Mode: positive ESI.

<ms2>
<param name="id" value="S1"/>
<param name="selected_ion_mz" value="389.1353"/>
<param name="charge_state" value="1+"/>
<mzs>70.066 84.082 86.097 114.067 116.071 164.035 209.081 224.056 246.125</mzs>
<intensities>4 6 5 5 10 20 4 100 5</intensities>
<ion>"C4H8N+" "C5H10N+" "C5H12N+" "" "C5H10NO2+" "C8H6NO3+" "C11H13O4+ loss of C8H8N2O3" "C10H10NO5+ loss of C9H11NO2" ""</ion>
</ms2>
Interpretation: Likely formula C19H20N2O7 ([M+H]+, ion C19H21N2O7+). Likely class: Carboxylic acids and derivatives. Retention 9.6 min.

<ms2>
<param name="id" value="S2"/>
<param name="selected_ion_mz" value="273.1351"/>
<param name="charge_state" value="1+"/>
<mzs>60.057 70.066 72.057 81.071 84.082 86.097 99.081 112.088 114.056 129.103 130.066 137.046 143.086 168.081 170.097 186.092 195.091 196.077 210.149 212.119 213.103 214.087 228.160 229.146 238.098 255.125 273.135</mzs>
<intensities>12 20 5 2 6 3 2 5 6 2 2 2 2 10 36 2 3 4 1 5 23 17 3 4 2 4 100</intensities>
<ion>"" "C4H8N+" "" "C6H9+ loss of C8H8N4O2" "C5H10N+ loss of C9H7N3O2" "C5H12N+ loss of C9H5N3O2" "C6H11O+ loss of C8H6N4O" "C5H10N3+ loss of C9H7NO2" "C5H8NO2+ loss of C9H9N3" "C6H13N2O+ loss of C8H4N2O" "C9H8N+ loss of C5H9N3O2" "C5H5N4O+ loss of C9H12O" "C11H11+ loss of C3H6N4O2" "C12H10N+ loss of C2H7N3O2" "C12H12N+ loss of C2H5N3O2" "C12H12NO+ loss of C2H5N3O" "" "C13H10NO+ loss of CH7N3O" "" "C13H14N3+ loss of CH3NO2" "C13H13N2O+ loss of CH4N2O" "C13H12NO2+ loss of CH5N3" "" "C13H17N4+ loss of CO2" "C14H12N3O+ loss of H2O + NH3" "C14H15N4O+ loss of H2O" "C14H17N4O2+ (precursor)"</ion>
</ms2>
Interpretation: C14H17N4O2+ fits the precursor and fragments; [M+H]+ of C14H16N4O2. Structure not assigned. Retention 9.7 min.

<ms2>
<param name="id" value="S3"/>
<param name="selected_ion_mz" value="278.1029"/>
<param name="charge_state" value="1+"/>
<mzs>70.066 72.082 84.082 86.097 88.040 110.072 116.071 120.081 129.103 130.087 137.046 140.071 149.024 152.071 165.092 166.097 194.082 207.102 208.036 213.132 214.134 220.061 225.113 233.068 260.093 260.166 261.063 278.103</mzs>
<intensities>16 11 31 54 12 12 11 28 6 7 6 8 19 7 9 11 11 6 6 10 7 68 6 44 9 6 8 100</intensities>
<ion>"C4H8N+" "C4H10N+" "C5H10N+ loss of C9H6O5" "" "C3H6NO2+ loss of C11H10O3" "" "C5H10NO2+ loss of C9H6O3" "C8H10N+ loss of C6H6O5" "" "C6H12NO2+ loss of C8H4O3" "" "C7H10NO2+ loss of C7H6O3" "C8H5O3+ loss of C6H11NO2" "C8H10NO2+ loss of C6H6O3" "C10H13O2+ loss of C4H3NO3" "" "C10H12NO3+ loss of C4H4O2" "C12H15O3+ loss of C2HNO2" "" "" "" "C11H10NO4+ loss of C3H6O" "" "" "C14H14NO4+ loss of H2O" "" "" "C14H16NO5+ (precursor)"</ion>
</ms2>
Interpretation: Composition C14H16NO5+; not identified further. Retention 9.8 min.

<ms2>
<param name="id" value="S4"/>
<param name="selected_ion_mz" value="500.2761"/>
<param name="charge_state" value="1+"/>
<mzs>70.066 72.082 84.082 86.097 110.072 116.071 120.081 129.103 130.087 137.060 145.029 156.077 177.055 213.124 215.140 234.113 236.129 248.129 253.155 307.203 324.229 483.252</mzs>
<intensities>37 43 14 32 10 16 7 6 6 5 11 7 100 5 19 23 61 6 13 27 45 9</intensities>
<ion>"C4H8N+" "C4H10N+" "C5H10N+" "C5H12N+" "C5H8N3+" "C5H10NO2+" "C8H10N+" "C6H13N2O+" "C6H12NO2+" "C8H9O2+" "C9H5O2+" "C6H10N3O2+" "C10H9O3+" "C10H17N2O3+" "C10H19N2O3+" "C13H16NO3+" "C13H18NO3+" "C14H18NO3+" "C13H21N2O3+" "C17H27N2O3+ loss of C10H11NO3" "C17H30N3O3+ loss of C10H8O3" "C27H35N2O6+ loss of NH3"</ion>
</ms2>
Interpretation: Likely formula C27H37N3O6 ([M+H]+, ion C27H38N3O6+). Retention 9.8 min.

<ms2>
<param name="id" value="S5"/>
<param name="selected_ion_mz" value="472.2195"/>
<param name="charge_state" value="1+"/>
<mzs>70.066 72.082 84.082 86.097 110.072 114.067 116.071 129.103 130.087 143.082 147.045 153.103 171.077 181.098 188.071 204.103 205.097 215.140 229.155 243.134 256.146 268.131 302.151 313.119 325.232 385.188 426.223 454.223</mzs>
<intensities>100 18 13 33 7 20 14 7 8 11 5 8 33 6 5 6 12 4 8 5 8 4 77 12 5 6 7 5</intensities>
<ion>"C4H8N+" "C4H10N+" "C5H10N+" "C5H12N+" "C5H8N3+" "C4H8N3O+" "C5H10NO2+" "C6H13N2O+" "C6H12NO2+" "C6H11N2O2+" "C9H7O2+" "C8H13N2O+" "C7H11N2O3+" "C9H13N2O2+" "C11H10NO2+" "C12H14NO2+" "C9H11N5O+•" "C10H19N2O3+" "C11H21N2O3+" "C11H19N2O4+" "C15H18N3O+" "C12H18N3O4+" "C16H20N3O3+ loss of C7H10N2O3" "C17H17N2O4+ loss of C6H13N3O2" "" "C20H25N4O4+ loss of C3H5NO2" "" ""</ion>
</ms2>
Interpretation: Likely formula C23H29N5O6 ([M+H]+, ion C23H30N5O6+). Retention 9.8 min.

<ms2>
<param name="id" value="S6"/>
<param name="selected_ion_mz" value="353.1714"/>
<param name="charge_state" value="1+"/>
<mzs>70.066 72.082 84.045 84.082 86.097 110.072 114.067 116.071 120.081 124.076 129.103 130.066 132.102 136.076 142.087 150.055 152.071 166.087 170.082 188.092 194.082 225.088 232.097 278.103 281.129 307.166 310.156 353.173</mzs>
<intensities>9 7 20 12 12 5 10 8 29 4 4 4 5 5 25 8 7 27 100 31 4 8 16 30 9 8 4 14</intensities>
<ion>"C4H8N+" "C4H10N+" "C4H6NO+" "C5H10N+" "C5H12N+" "" "" "C5H10NO2+" "C8H10N+" "C7H10NO+" "C6H13N2O+" "C9H8N+" "C6H14NO2+" "C8H10NO+" "C7H12NO2+" "C8H8NO2+" "C8H10NO2+" "C9H12NO2+ loss of C8H13NO4" "C8H12NO3+ loss of C9H13NO3" "C8H14NO4+ loss of C9H11NO2" "C10H12NO3+ loss of C7H13NO3" "C10H13N2O4+ loss of C7H12O2" "C13H14NO3+ loss of C4H11NO3" "C14H16NO5+ loss of C3H9NO" "C17H17N2O2+ loss of H8O4" "C16H23N2O4+ loss of CH2O2" "" "C17H25N2O6+ (precursor)"</ion>
</ms2>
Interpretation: Likely formula C17H24N2O6 ([M+H]+, ion C17H25N2O6+). Likely class: Carboxylic acids and derivatives. Retention 9.8 min.
Ranked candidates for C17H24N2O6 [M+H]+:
- CC(O)CNC(CCC(=O)NC(Cc1ccccc1)C(=O)O)C(=O)O (in silico), p=0.13
- CC(CO)NC(CCC(=O)NC(Cc1ccccc1)C(=O)O)C(=O)O (in silico), p=0.03
- none of these, p=0.84

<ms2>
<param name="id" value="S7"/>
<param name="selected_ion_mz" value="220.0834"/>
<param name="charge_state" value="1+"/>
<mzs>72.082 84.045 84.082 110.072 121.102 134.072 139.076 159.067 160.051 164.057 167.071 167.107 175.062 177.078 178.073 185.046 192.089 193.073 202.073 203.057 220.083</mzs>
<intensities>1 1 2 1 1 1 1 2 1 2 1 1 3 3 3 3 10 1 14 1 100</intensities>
<ion>"" "C4H6NO+ loss of C5H4N4O" "" "C5H8N3+ loss of C4H2N2O2" "" "C7H8N3+ loss of C2H2N2O2" "" "C8H7N4+ loss of CH3NO2" "C8H6N3O+ loss of CH4N2O" "C6H6N5O+ loss of C3H4O" "" "" "C8H7N4O+ loss of CH3NO" "C8H9N4O+ loss of HNCO" "C7H8N5O+ loss of C2H2O" "C9H5N4O+ loss of H2O + NH3" "C8H10N5O+ loss of CO" "C8H9N4O2+ loss of HCN" "C9H8N5O+ loss of H2O" "C9H7N4O2+ loss of NH3" "C9H10N5O2+ (precursor)"</ion>
</ms2>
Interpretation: Likely formula C9H9N5O2 ([M+H]+, ion C9H10N5O2+). Likely class: Pteridines and derivatives. Retention 9.8 min.
Ranked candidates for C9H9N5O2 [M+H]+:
- 2-amino-6-propanoyl-3H-pteridin-4-one, CCC(=O)c1cnc2nc(N)[nH]c(=O)c2n1, p=0.31
- 2-amino-7-propanoyl-3H-pteridin-4-one, CCC(=O)c1cnc2c(=O)[nH]c(N)nc2n1, p=0.04
- Nc1nc2n[nH]c(CC#CCO)c2c(=O)[nH]1, p=0.04
- 2-amino-6-[(E)-prop-1-enyl]-3,8-dihydropteridine-4,7-dione, CC=Cc1nc2c(=O)[nH]c(N)nc2[nH]c1=O, p=0.04
- none of these, p=0.57

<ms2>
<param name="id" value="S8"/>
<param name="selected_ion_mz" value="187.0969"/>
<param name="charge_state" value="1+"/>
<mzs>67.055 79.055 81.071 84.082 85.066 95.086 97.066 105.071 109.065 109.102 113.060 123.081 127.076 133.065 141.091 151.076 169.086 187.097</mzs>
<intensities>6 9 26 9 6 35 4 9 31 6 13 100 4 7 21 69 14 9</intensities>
<ion>"" "C6H7+ loss of C3H8O4" "C6H9+ loss of C3H6O4" "" "C5H9O+ loss of C4H6O3" "C7H11+ loss of C2H4O4" "" "C8H9+ loss of CH6O4" "C7H9O+ loss of C2H6O3" "" "C6H9O2+ loss of C3H6O2" "C8H11O+ loss of CH2O2 + H2O" "C7H11O2+ loss of C2H4O2" "" "C8H13O2+ loss of CH2O2" "C9H11O2+ loss of 2 H2O" "C9H13O3+ loss of H2O" "C9H15O4+ (precursor)"</ion>
</ms2>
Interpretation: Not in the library, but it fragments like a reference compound (CC=CC(CC(=O)O)CC(=O)O) offset by +14.0157 = +CH2. That gives C9H14O4 ([M+H]+). The scaffold is a hypothesis. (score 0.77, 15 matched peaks). Retention 9.9 min.

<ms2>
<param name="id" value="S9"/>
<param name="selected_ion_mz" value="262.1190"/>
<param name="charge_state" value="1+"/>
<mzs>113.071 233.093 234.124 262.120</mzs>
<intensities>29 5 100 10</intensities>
<ion>"C5H9N2O+ loss of C8H7NO2" "C12H13N2O3+ loss of CH3N" "C12H16N3O2+ loss of CO" "C13H16N3O3+ (precursor)"</ion>
</ms2>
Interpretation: Likely formula C13H15N3O3 ([M+H]+, ion C13H16N3O3+). Likely class: Azolidines. Retention 10.0 min.

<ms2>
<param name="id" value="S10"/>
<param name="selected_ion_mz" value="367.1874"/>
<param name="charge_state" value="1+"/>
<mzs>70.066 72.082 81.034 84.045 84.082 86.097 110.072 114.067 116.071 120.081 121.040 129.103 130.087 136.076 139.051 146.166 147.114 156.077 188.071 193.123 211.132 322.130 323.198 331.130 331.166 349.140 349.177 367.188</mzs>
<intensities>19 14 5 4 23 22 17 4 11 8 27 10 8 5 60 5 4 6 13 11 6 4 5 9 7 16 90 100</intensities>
<ion>"C4H8N+" "C4H10N+" "C5H5O+" "C4H6NO+" "C5H10N+" "C5H12N+" "" "" "C5H10NO2+" "C8H10N+" "C6H5N2O+" "C6H13N2O+" "C6H12NO2+" "C8H10NO+" "C6H7N2O2+" "" "C6H15N2O2+" "" "C11H10NO2+ loss of C7H17NO4" "C12H17O2+ loss of C6H10N2O4" "" "C16H20NO6+ loss of C2H7N" "C17H27N2O4+ loss of CO2" "" "C18H23N2O4+ loss of 2 H2O" "" "C18H25N2O5+ loss of H2O" "C18H27N2O6+ (precursor)"</ion>
</ms2>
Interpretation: Ion formula probably C18H27N2O6+. Retention 10.1 min.

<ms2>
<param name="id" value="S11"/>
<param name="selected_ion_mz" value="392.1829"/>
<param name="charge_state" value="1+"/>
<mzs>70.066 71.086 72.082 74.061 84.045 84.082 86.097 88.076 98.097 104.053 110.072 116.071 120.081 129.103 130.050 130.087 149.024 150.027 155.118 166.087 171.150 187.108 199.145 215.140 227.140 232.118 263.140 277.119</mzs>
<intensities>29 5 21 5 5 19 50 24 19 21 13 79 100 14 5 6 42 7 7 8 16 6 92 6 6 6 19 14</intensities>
<ion>"C4H8N+" "C5H11+" "C4H10N+" "C3H8NO+" "C4H6NO+" "C5H10N+" "C5H12N+" "C4H10NO+" "C6H12N+" "" "C5H8N3+" "C5H10NO2+" "C8H10N+" "C6H13N2O+" "C5H8NO3+" "C6H12NO2+" "C8H5O3+" "" "C8H15N2O+" "C9H12NO2+" "C9H19N2O+" "C8H15N2O3+" "C10H19N2O2+ loss of C9H7NO4" "C10H19N2O3+ loss of C9H7NO3" "C11H19N2O3+ loss of C8H7NO3" "C10H18NO5+ loss of C9H8N2O" "C14H19N2O3+ loss of C5H7NO3" "C14H17N2O4+ loss of C5H9NO2"</ion>
</ms2>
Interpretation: Composition C19H26N3O6+; not identified further. Another ion of the same compound would help confirm this. Retention 10.1 min.

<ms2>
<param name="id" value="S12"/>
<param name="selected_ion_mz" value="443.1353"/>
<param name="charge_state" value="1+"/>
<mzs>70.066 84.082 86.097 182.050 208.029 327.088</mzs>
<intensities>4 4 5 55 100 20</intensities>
<ion>"C4H8N+" "C5H10N+" "C5H12N+" "" "" "C11H15N6O4S+ loss of C5H8O3"</ion>
</ms2>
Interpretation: Likely formula C16H22N6O7S ([M+H]+, ion C16H23N6O7S+). Likely class: Purine nucleosides. Retention 10.1 min.
Ranked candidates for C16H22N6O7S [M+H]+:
- CSc1nc(NC(=O)NC(C(=O)O)C(C)O)c2ncn(C3CC(O)C(CO)O3)c2n1 (in silico), p=0.22
- none of these, p=0.78

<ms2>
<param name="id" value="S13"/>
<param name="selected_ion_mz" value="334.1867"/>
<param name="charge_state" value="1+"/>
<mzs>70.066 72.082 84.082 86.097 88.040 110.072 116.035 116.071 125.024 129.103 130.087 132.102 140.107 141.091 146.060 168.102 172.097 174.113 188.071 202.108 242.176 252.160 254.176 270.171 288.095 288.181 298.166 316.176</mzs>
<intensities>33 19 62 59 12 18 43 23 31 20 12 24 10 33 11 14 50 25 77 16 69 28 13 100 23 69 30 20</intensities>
<ion>"C4H8N+" "C4H10N+" "C5H10N+" "C5H12N+" "C3H6NO2+" "" "C4H6NO3+" "C5H10NO2+" "C6H5O3+" "" "C6H12NO2+" "C6H14NO2+" "C8H14NO+ loss of C7H14O6" "C8H13O2+ loss of C7H15NO5" "C9H8NO+ loss of C6H20O6" "C9H14NO2+ loss of C6H14O5" "C8H14NO3+ loss of C7H14O4" "C8H16NO3+ loss of C7H12O4" "" "C9H16NO4+ loss of C6H12O3" "C13H24NO3+ loss of C2H4O4" "C14H22NO3+ loss of CH6O4" "C14H24NO3+ loss of CH4O4" "C14H24NO4+ loss of CH2O2 + H2O" "" "C14H26NO5+ loss of CH2O2" "C15H24NO5+ loss of 2 H2O" "C15H26NO6+ loss of H2O"</ion>
</ms2>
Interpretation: Likely formula C15H27NO7 ([M+H]+, ion C15H28NO7+). Likely class: Carboxylic acids and derivatives. Retention 10.1 min.

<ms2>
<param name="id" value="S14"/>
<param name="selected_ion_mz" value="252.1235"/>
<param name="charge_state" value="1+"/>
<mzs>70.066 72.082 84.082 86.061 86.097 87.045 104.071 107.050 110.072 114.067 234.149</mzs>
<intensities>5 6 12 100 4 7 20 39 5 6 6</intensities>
<ion>"C4H8N+ loss of C9H10O4" "C4H10N+ loss of C9H8O4" "C5H10N+ loss of C8H8O4" "C4H8NO+ loss of C9H10O3" "C5H12N+ loss of C8H6O4" "C4H7O2+ loss of C9H11NO2" "C4H10NO2+ loss of C9H8O2" "C7H7O+ loss of C6H11NO3" "" "" ""</ion>
</ms2>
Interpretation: Likely formula C13H17NO4 ([M+H]+, ion C13H18NO4+). Likely class: Carboxylic acids and derivatives. Retention 10.1 min.
Ranked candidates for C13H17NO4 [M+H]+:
- O=C(O)CCCNC(=O)CCc1ccc(O)cc1 (in silico), p=0.21
- none of these, p=0.79

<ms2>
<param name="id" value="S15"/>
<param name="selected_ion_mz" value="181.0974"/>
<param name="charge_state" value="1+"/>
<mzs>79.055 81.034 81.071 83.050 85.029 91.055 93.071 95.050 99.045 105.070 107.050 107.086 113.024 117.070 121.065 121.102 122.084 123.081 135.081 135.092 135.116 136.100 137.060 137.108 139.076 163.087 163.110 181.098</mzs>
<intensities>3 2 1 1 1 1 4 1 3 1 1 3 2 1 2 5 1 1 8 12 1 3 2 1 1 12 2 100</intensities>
<ion>"C6H7+ loss of C3H6N2O2" "C5H5O+ loss of C4H8N2O" "C6H9+ loss of C3H4N2O2" "C5H7O+ loss of C4H6N2O" "C4H5O2+ loss of C5H8N2" "C7H7+ loss of C2H6N2O2" "C7H9+ loss of C2H4N2O2" "C6H7O+ loss of C3H6N2O" "C5H7O2+ loss of C4H6N2" "C8H9+ loss of CH4N2O2" "C7H7O+ loss of C2H6N2O" "C8H11+ loss of CH2N2O2" "" "" "C8H9O+ loss of CH4N2O" "" "" "C8H11O+ loss of CH2N2O" "" "C8H11N2+ loss of CH2O2" "" "C8H12N2+•" "C8H9O2+ loss of CH4N2" "C8H13N2+ loss of CO2" "C8H11O2+ loss of CH2N2" "C9H11N2O+ loss of H2O" "" "C9H13N2O2+ (precursor)"</ion>
</ms2>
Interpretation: Composition C9H13N2O2+; not identified further. Retention 10.2 min.

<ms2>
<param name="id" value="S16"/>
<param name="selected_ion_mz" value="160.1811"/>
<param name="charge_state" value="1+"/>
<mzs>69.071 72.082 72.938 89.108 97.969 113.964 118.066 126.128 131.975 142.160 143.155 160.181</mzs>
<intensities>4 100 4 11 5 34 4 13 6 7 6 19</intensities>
<ion>"C5H9+ loss of C3H13N3" "C4H10N+ loss of C4H12N2" "" "C4H13N2+ loss of C4H9N" "" "" "" "" "" "" "C8H19N2+ loss of NH3" "C8H22N3+ (precursor)"</ion>
</ms2>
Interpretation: Composition C8H22N3+; not identified further. Likely class: Organonitrogen compounds. Retention 10.2 min.

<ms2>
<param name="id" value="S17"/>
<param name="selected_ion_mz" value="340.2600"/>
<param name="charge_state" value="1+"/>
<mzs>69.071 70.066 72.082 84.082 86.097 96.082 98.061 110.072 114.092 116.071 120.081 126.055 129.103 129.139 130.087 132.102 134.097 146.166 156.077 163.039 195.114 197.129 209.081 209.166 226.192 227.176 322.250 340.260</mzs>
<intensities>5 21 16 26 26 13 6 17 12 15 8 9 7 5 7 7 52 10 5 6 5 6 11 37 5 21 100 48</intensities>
<ion>"C5H9+" "C4H8N+" "C4H10N+" "C5H10N+" "C5H12N+" "C6H10N+" "C5H8NO+" "C5H8N3+" "C6H12NO+" "C5H10NO2+" "C8H10N+" "C6H8NO2+" "C6H13N2O+" "C7H17N2+" "C6H12NO2+" "C6H14NO2+" "C9H12N+" "C7H20N3+ loss of C11H14O3" "C6H10N3O2+ loss of C12H24O" "C9H7O3+ loss of C9H27N3" "C10H15N2O2+ loss of C8H19NO" "C10H17N2O2+ loss of C8H17NO" "" "C12H21N2O+ loss of C6H13NO2" "C12H24N3O+ loss of C6H10O2" "C12H23N2O2+ loss of C6H11NO" "C18H32N3O2+ loss of H2O" "C18H34N3O3+ (precursor)"</ion>
</ms2>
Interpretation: Composition C18H34N3O3+; not identified further. Retention 10.2 min.

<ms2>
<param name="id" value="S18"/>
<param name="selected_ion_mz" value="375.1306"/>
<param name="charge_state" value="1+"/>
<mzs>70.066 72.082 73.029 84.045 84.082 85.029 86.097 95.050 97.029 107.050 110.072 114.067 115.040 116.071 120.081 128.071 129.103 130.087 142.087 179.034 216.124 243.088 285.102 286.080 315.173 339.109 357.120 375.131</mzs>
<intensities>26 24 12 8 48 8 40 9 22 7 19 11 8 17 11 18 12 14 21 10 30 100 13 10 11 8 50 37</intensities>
<ion>"C4H8N+" "C4H10N+" "C3H5O2+" "C4H6NO+" "C5H10N+" "C4H5O2+" "C5H12N+" "C6H7O+" "C5H5O2+" "C7H7O+" "C5H8N3+" "C4H8N3O+" "C5H7O3+" "C5H10NO2+" "C8H10N+" "C6H10NO2+" "C6H13N2O+" "C6H12NO2+" "C7H12NO2+" "C9H7O4+ loss of C8H12N4O2" "" "C12H11N4O2+ loss of C5H8O4" "C16H15NO4+•" "" "" "C17H15N4O4+ loss of 2 H2O" "C17H17N4O5+ loss of H2O" "C17H19N4O6+ (precursor)"</ion>
</ms2>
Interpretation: Likely formula C17H18N4O6 ([M+H]+, ion C17H19N4O6+). Likely class: Pteridines and derivatives. Retention 10.2 min.
Ranked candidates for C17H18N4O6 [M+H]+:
- Vitamin B2 aldehyde, Cc1cc2nc3c(=O)[nH]c(=O)nc-3n(CC(O)C(O)C(O)C=O)c2cc1C, p=0.21
- Cc1cc2nc3c(=O)[nH]c(=O)nc-3n(CC3OC(O)C(O)C3O)c2cc1C, p=0.14
- none of these, p=0.65

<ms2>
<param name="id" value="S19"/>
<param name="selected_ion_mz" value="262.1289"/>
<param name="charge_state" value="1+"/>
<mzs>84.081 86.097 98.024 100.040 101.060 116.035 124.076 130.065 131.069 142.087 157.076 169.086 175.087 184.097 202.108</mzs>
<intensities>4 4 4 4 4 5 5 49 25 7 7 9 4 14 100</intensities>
<ion>"C5H10N+ loss of C6H10O6" "C5H12N+ loss of C6H8O6" "C4H4NO2+ loss of C7H16O4" "C4H6NO2+ loss of C7H14O4" "C5H9O2+ loss of C6H11NO4" "C4H6NO3+ loss of C7H14O3" "C7H10NO+ loss of C4H10O5" "C9H8N+ loss of C2H12O6" "" "C7H12NO2+ loss of C4H8O4" "" "C9H13O3+ loss of C2H7NO3" "" "C9H14NO3+ loss of C2H6O3" "C9H16NO4+ loss of C2H4O2"</ion>
</ms2>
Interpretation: Likely formula C11H19NO6 ([M+H]+, ion C11H20NO6+). Likely class: Carboxylic acids and derivatives. Retention 10.2 min.
Ranked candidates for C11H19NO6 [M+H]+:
- CC(=O)OCC(C)(C)C(O)C(=O)NCCC(=O)O (in silico), p=0.15
- CC(=O)OC(=O)CCNC(=O)C(O)C(C)(C)CO, p=0.04
- none of these, p=0.81

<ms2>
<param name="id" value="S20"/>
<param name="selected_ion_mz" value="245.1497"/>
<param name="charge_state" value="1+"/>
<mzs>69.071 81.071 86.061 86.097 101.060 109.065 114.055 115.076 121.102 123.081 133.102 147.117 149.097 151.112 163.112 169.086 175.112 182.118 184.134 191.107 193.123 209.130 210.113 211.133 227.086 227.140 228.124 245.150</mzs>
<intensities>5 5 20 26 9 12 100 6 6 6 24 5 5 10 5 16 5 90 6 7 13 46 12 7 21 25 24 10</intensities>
<ion>"C5H9+ loss of C6H12N2O4" "C6H9+ loss of C5H12N2O4" "C4H8NO+ loss of C7H13NO3" "C5H12N+ loss of C6H9NO4" "C5H9O2+ loss of C6H12N2O2" "C7H9O+ loss of C4H12N2O3" "C5H8NO2+ loss of C6H13NO2" "C6H11O2+ loss of C5H10N2O2" "C9H13+ loss of C2H8N2O4" "C8H11O+ loss of C3H10N2O3" "C10H13+ loss of CH8N2O4" "" "C10H13O+ loss of CH8N2O3" "C10H15O+ loss of CH6N2O3" "" "C9H13O3+ loss of C2H8N2O" "" "C10H16NO2+ loss of CH5NO2" "C10H18NO2+ loss of CH3NO2" "" "" "C11H17N2O2+ loss of 2 H2O" "C11H16NO3+ loss of H2O + NH3" "" "" "C11H19N2O3+ loss of H2O" "C11H18NO4+ loss of NH3" "C11H21N2O4+ (precursor)"</ion>
</ms2>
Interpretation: Likely formula C11H20N2O4 ([M+H]+, ion C11H21N2O4+). Likely class: Carboxylic acids and derivatives. Retention 10.3 min.

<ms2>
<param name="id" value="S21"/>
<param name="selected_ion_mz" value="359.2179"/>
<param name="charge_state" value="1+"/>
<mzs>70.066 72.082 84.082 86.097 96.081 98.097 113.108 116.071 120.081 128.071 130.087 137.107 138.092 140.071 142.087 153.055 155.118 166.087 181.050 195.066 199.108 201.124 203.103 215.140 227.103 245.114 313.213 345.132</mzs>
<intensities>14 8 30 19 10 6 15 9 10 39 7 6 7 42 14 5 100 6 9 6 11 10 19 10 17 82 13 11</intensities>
<ion>"C4H8N+" "C4H10N+" "C5H10N+" "C5H12N+" "C6H10N+" "C6H12N+" "C6H13N2+" "C5H10NO2+" "C8H10N+" "C6H10NO2+" "C6H12NO2+" "C8H13N2+" "C8H12NO+" "C7H10NO2+" "C7H12NO2+" "C8H9O3+" "C8H15N2O+" "C9H12NO2+ loss of C8H19NO4" "C9H9O4+ loss of C8H22N2O2" "C10H11O4+ loss of C7H20N2O2" "C9H15N2O3+ loss of C8H16O3" "C9H17N2O3+ loss of C8H14O3" "C8H15N2O4+ loss of C9H16O2" "C10H19N2O3+ loss of C7H12O3" "C10H15N2O4+ loss of C7H16O2" "C10H17N2O5+ loss of C7H14O" "C16H29N2O4+ loss of CH2O2" ""</ion>
</ms2>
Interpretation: Likely formula C17H30N2O6 ([M+H]+, ion C17H31N2O6+). Likely class: Carboxylic acids and derivatives. Retention 10.3 min.

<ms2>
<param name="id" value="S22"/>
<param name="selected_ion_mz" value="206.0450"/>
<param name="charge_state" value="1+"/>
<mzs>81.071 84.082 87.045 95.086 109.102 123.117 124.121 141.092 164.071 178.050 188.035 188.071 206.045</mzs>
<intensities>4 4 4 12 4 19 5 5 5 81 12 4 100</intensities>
<ion>"" "" "" "" "" "" "" "" "" "C9H8NO3+ loss of CO" "C10H6NO3+ loss of H2O" "" "C10H8NO4+ (precursor)"</ion>
</ms2>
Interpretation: Likely formula C10H7NO4 ([M+H]+, ion C10H8NO4+). Retention 10.3 min.

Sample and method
Species: Mus musculus
Instrument: Q-Exactive
Study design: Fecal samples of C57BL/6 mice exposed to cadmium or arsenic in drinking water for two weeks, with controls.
Material: feces
Method: nanoLC Q-Exactive positive DDA
Time: 2 weeks exposure
Strain: C57BL/6
Medium: drinking water
Study: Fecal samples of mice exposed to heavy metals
